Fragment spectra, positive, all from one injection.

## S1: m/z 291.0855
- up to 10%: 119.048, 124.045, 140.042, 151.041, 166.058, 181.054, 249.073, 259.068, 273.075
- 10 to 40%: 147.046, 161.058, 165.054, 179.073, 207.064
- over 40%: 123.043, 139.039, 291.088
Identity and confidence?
C15H14O6, seen as [M+H]+. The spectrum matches epicatechin, Oc1cc(O)c2c(c1)OC(c1ccc(O)c(O)c1)C(O)C2 (MSI level 2). The isomer 3`,4,4`,5,7-Pentahydroxyflavan (Oc1cc(O)c2c(c1)OC(c1ccc(O)c(O)c1)CC2O) fits about as well. RT 124 s.
Fragment ions: 119.048 = C8H7O+; 123.043 = C7H7O2+; 139.039 = C7H7O3+; 151.041 = C8H7O3+; 161.058 = C10H9O2+; 165.054 = C9H9O3+; 207.064 = C11H11O4+ loss of C4H4O2; 249.073 = C13H13O5+ loss of C2H2O; 273.075 = C15H13O5+ loss of H2O; 291.088 = C15H15O6+ precursor

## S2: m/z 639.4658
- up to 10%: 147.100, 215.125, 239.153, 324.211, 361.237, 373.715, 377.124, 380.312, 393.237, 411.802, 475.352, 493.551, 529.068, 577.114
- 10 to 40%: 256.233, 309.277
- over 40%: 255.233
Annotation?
The ion is C33H67O11+. Another ion of the same compound would help confirm this. RT 443 s.
Fragment ions: 255.233 = C16H31O2+; 309.277 = C20H37O2+

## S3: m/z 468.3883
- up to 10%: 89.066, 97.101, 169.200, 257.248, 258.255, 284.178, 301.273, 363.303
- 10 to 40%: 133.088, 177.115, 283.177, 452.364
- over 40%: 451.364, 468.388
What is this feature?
The ion is C24H54NO7+. RT 400 s.
Fragment ions: 97.101 = C7H13+; 257.248 = C16H33O2+; 283.177 = C12H27O7+; 451.364 = C24H51O7+ loss of NH3; 452.364 = C23H50NO7+ loss of CH4; 468.388 = C24H54NO7+ precursor

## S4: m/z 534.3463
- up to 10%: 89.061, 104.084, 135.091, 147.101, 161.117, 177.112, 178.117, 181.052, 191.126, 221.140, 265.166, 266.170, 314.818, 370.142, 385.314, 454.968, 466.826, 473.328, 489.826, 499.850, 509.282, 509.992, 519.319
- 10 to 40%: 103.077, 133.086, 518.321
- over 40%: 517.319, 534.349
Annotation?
C23H52NO12+; most likely C23H48O12 as [M+NH4]+. No structure assigned. RT 183 s.
Fragment ions: 89.061 = C4H9O2+; 103.077 = C5H11O2+; 133.086 = C6H13O3+; 147.101 = C7H15O3+; 161.117 = C8H17O3+; 177.112 = C8H17O4+; 191.126 = C9H19O4+; 221.140 = C10H21O5+; 265.166 = C12H25O6+; 517.319 = C23H49O12+ loss of NH3; 534.349 = C23H52NO12+ precursor
Chance of each structure for C23H48O12 [M+NH4]+: 53% COCCOCCOCCOCCOCCOCCOCCOCCOCCOCCOCCO; 47% something else

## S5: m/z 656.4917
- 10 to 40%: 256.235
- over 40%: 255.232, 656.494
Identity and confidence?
C33H70NO11+; most likely C33H66O11 as [M+NH4]+. No structure assigned. RT 442 s.
Fragment ions: 255.232 = C16H31O2+; 656.494 = C33H70NO11+ precursor
Chance of each structure for C33H66O11 [M+NH4]+: 21% CCCCCCCCCCCCCC(=O)OCCOCCOCCOCCOCCOCCOCCOCCOCCOC (in silico); 79% something else

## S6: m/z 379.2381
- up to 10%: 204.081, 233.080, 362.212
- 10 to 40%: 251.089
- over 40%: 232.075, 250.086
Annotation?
Best structure, with high confidence: Octocrylene, CCCCC(CC)COC(=O)C(C#N)=C(c1ccccc1)c1ccccc1 (C24H27NO2, [M+NH4]+). RT 437 s.
Fragment ions: 204.081 = C15H10N+ (*C(C#N)=C(c1ccccc1)c1ccccc1); 250.086 = C16H12NO2+ (*OC(=O)C(C#N)=C(c1ccccc1)c1ccccc1); 362.212 = C24H28NO2+ loss of NH3
Chance of each structure for C24H27NO2 [M+NH4]+: 93% Octocrylene, CCCCC(CC)COC(=O)C(C#N)=C(c1ccccc1)c1ccccc1; 7% something else

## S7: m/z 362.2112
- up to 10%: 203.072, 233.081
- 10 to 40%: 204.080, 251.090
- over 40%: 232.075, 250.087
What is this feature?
Octocrylene, C24H27NO2, [M+H]+, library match (level 2). SMILES c1ccccc1C(=C(C#N)C(=O)OCC(CC)CCCC)c1ccccc1. RT 437 s.
Fragment ions: 204.080 = C15H10N+ (*C(C#N)=C(c1ccccc1)c1ccccc1); 232.075 = C16H10NO+ (*C(=O)C(C#N)=C(c1ccccc1)c1ccccc1); 250.087 = C16H12NO2+ (*OC(=O)C(C#N)=C(c1ccccc1)c1ccccc1)

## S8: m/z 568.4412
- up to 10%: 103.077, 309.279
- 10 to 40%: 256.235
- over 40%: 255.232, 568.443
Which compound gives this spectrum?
C29H62NO9+; most likely C29H58O9 as [M+NH4]+. No structure assigned. RT 447 s.
Fragment ions: 103.077 = C5H11O2+; 255.232 = C16H31O2+; 309.279 = C20H37O2+; 568.443 = C29H62NO9+ precursor
Chance of each structure for C29H58O9 [M+NH4]+: 21% CCCCCCCCCCCCCC(=O)OCCOCCOCCOCCOCCOCCOCCOC (in silico); 79% something else

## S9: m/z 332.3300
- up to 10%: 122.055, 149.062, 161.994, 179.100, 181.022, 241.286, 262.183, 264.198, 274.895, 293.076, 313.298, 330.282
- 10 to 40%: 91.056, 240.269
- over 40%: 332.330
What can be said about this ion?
[M]+ of C23H42N: Benzyl-dimethyl-tetradecylammonium, CCCCCCCCCCCCCC[N+](C)(C)Cc1ccccc1, or an isomer much like it. RT 379 s.
Fragment ions: 91.056 = C7H7+; 240.269 = C16H34N+ loss of C7H8; 332.330 = C23H42N+ precursor
Chance of each structure: 39% Benzyl-dimethyl-tetradecylammonium, CCCCCCCCCCCCCC[N+](C)(C)Cc1ccccc1 as [M]+; 5% N-benzyl-14-methylpentadecan-1-amine, CC(C)CCCCCCCCCCCCCNCc1ccccc1 as [M+H]+; 4% N-benzylhexadecan-1-amine, CCCCCCCCCCCCCCCCNCc1ccccc1 as [M+H]+; 52% something else

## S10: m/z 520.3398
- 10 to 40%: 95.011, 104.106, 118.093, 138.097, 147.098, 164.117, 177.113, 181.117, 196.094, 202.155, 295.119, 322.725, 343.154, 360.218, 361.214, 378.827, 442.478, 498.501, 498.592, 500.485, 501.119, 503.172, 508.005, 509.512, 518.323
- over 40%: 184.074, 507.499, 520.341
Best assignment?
Lipid: LPC 18:2 (C26H50NO7P, [M+H]+). RT 343 s.
Fragment ions: 104.106 = C5H14NO+; 360.218 = C14H35NO7P+; 361.214 = C18H34O5P+; 520.341 = C26H51NO7P+ precursor

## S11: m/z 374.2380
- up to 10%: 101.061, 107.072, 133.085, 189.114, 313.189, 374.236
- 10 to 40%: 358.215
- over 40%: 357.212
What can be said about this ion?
C15H36NO9+; most likely C15H32O9 as [M+NH4]+. No structure assigned. RT 128 s.
Fragment ions: 101.061 = C5H9O2+; 107.072 = C4H11O3+; 133.085 = C6H13O3+; 189.114 = C9H17O4+; 313.189 = C13H29O8+ loss of C2H7NO; 357.212 = C15H33O9+ loss of NH3; 374.236 = C15H36NO9+ precursor
Chance of each structure for C15H32O9 [M+NH4]+: 6% OCCOCCOCCOCCOCC(O)COCCOCCO (in silico); 5% 1,3-bis[2-[2-(2-hydroxyethoxy)ethoxy]ethoxy]propan-2-ol, OCCOCCOCCOCC(O)COCCOCCOCCO; 3% OCCOCCOCCOCCOCCOCC(O)COCCO (in silico); 86% something else

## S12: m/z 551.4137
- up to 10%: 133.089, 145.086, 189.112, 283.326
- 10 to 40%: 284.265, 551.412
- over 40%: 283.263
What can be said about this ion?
C29H59O9+; most likely C29H58O9 as [M+H]+. No structure assigned. RT 436 s.
Fragment ions: 145.086 = C7H13O3+; 189.112 = C9H17O4+; 283.263 = C18H35O2+; 551.412 = C29H59O9+ precursor
Chance of each structure for C29H58O9 [M+H]+: 5% CCCCCCCCCCCCCCCC(=O)OCCOCC(COCCOCCOCCO)OCCO (in silico); 5% CCCCCCCCCCCCCCCC(=O)OCCOCCOCC(O)COCCOCCOCCO (in silico); 4% CCCCCCCCCCCCCCCC(=O)OCCOC(COCCO)COCCOCCOCCO (in silico); 86% something else

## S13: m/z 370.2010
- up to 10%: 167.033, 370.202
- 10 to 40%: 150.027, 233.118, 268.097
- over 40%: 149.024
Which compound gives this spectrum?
The ion is C22H28NO4+. RT 390 s.
Fragment ions: 149.024 = C8H5O3+; 167.033 = C8H7O4+; 233.118 = C14H17O3+; 268.097 = C16H14NO3+; 370.202 = C22H28NO4+ precursor

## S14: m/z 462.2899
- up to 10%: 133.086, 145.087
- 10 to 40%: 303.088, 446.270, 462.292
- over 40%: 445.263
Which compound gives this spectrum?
The ion is C19H44NO11+. Another ion of the same compound would help confirm this. RT 147 s.
Fragment ions: 133.086 = C6H13O3+; 145.087 = C7H13O3+; 445.263 = C19H41O11+ loss of NH3; 462.292 = C19H44NO11+ precursor

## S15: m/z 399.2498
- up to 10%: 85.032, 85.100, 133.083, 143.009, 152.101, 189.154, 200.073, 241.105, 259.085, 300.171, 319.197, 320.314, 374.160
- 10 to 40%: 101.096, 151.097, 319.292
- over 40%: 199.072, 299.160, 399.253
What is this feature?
Best structure, with high confidence: Tri(butoxyethyl)phosphate, CCCCOCCOP(=O)(OCCOCCCC)OCCOCCCC (C18H39O7P, [M+H]+). RT 369 s.
Fragment ions: 85.100 = C6H13+; 101.096 = C6H13O+ (*CCOCCCC); 143.009 = C2H8O5P+; 151.097 = C6H15O4+; 199.072 = C6H16O5P+; 299.160 = C12H28O6P+ (*OP(=O)(OCCOCCCC)OCCOCCCC); 399.253 = C18H40O7P+ precursor
Chance of each structure for C18H39O7P [M+H]+: 91% Tri(butoxyethyl)phosphate, CCCCOCCOP(=O)(OCCOCCCC)OCCOCCCC; 9% something else

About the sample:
Sample origin: Homo sapiens
Acquired on: maXis
Material: facial skin swab
Extract: ethanol-water 1:1
Clinical group: healthy
Method: C18 reverse phase, ESI positive, maXis
Dataset: Shiseido skin samples
